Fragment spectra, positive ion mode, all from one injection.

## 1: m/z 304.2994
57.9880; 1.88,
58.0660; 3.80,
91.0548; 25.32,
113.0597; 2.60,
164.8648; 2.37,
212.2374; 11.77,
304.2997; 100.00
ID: [M]+ of C21H38N: Benzododecinium, CCCCCCCCCCCC[N+](C)(C)Cc1ccccc1, or an isomer much like it. Retention time: 12.1 min.
Assigned peaks: 58.0660: C3H8N+; 91.0548: C7H7+; 212.2374: C14H30N+ loss of C7H8; 304.2997: C21H38N+ precursor
Candidates for C21H38N [M]+, with the chance of each: Benzododecinium, CCCCCCCCCCCC[N+](C)(C)Cc1ccccc1, p=0.48; none of these, p=0.52

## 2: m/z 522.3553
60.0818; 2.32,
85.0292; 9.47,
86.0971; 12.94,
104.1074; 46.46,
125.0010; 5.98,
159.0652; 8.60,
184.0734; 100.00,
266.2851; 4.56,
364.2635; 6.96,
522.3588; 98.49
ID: LPC 18:1, C26H52NO7P, [M+H]+; lysophosphatidylcholine by its class-specific fragments. Retention time: 11.9 min.
Assigned peaks: 85.0292: C4H5O2+; 86.0971: C5H12N+; 104.1074: C5H14NO+; 125.0010: C2H6O4P+; 159.0652: C7H11O4+; 266.2851: C18H36N+; 364.2635: C18H39NO4P+; 522.3588: C26H53NO7P+ precursor

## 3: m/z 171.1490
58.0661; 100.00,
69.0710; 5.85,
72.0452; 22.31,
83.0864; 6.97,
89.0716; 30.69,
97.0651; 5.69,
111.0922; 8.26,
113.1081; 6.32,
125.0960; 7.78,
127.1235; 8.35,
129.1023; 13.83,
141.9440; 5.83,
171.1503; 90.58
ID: The ion is C9H19N2O+. Retention time: 12.1 min.
Assigned peaks: 58.0661: C3H8N+; 69.0710: C5H9+; 72.0452: C3H6NO+ loss of C6H13N; 83.0864: C6H11+ loss of C3H8N2O; 89.0716: C3H9N2O+ loss of C6H10; 97.0651: C6H9O+ loss of C3H10N2; 111.0922: C6H11N2+ loss of C3H8O; 113.1081: C6H13N2+ loss of C3H6O; 125.0960: C8H13O+ loss of CH6N2; 127.1235: C7H15N2+ loss of C2H4O; 129.1023: C6H13N2O+ loss of C3H6; 171.1503: C9H19N2O+ precursor

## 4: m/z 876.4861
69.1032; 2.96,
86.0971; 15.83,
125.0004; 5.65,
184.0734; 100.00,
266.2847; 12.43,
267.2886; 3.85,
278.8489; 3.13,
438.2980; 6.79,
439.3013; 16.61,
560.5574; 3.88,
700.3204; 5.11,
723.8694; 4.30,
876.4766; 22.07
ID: Unassigned. Retention time: 12.0 min.

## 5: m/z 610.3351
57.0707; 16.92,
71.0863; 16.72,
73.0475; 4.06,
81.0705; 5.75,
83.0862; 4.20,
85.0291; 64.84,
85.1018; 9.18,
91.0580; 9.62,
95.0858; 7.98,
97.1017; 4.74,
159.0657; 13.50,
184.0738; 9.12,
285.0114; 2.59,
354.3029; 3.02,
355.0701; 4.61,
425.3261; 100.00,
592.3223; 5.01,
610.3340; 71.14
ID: The ion is C28H53NO11P+. Class: Glycerophospholipids. Retention time: 12.0 min.
Assigned peaks: 57.0707: C4H9+; 71.0863: C5H11+; 81.0705: C6H9+; 83.0862: C6H11+; 85.0291: C4H5O2+; 85.1018: C6H13+; 95.0858: C7H11+; 97.1017: C7H13+; 159.0657: C7H11O4+; 425.3261: C25H45O5+; 610.3340: C28H53NO11P+ precursor

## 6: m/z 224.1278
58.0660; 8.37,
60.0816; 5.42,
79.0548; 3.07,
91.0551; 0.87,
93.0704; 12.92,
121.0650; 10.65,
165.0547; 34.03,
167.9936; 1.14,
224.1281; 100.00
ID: The ion is C12H18NO3+. Retention time: 12.0 min.
Assigned peaks: 58.0660: C3H8N+; 60.0816: C3H10N+; 79.0548: C6H7+; 93.0704: C7H9+; 121.0650: C8H9O+; 165.0547: C9H9O3+ loss of C3H9N; 224.1281: C12H18NO3+ precursor

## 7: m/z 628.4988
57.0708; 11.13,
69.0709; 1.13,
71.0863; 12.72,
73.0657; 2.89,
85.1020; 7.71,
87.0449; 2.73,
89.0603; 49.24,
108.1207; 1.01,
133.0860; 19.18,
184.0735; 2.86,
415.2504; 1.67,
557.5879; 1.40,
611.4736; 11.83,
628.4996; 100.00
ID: Level 3: related to the [M+NH4]+ ion of Polidocanol, CCCCCCCCCCCCOCCOCCOCCOCCOCCOCCOCCOCCOCCO, with +C2H4 (+28.0313 Da). So [M+NH4]+ of C32H66O10. The scaffold is a hypothesis. Retention time: 12.0 min.
Assigned peaks: 57.0708: C4H9+; 69.0709: C5H9+; 71.0863: C5H11+; 73.0657: C4H9O+; 85.1020: C6H13+; 87.0449: C4H7O2+; 89.0603: C4H9O2+; 133.0860: C6H13O3+; 611.4736: C32H67O10+ loss of NH3; 628.4996: C32H70NO10+ precursor

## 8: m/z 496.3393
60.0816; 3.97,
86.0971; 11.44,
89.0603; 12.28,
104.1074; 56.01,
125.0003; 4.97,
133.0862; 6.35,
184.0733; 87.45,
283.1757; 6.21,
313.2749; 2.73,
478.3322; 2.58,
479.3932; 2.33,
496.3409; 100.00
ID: lysophosphatidylcholine; LPC 16:0; C24H50NO7P; [M+H]+. Retention time: 12.0 min.
Assigned peaks: 60.0816: C3H10N+; 86.0971: C5H12N+; 104.1074: C5H14NO+; 125.0003: C2H6O4P+; 496.3409: C24H51NO7P+ precursor

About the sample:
Sample origin: Mus musculus
Mass spectrometer: Q Exactive
Extract: chloroform lipid extract, 3x diluted
Material: whole brain
Method: reverse phase LC, Q Exactive, positive mode
Genotype: wild type
Project: MetaboLights MTBLS378 - GNPS FDR-controlled metabolite annotation for high-resolution imaging mass spectrometry imaging MS (LC-MS assay)
Tags: GNPS Metabolomics MetaboLights
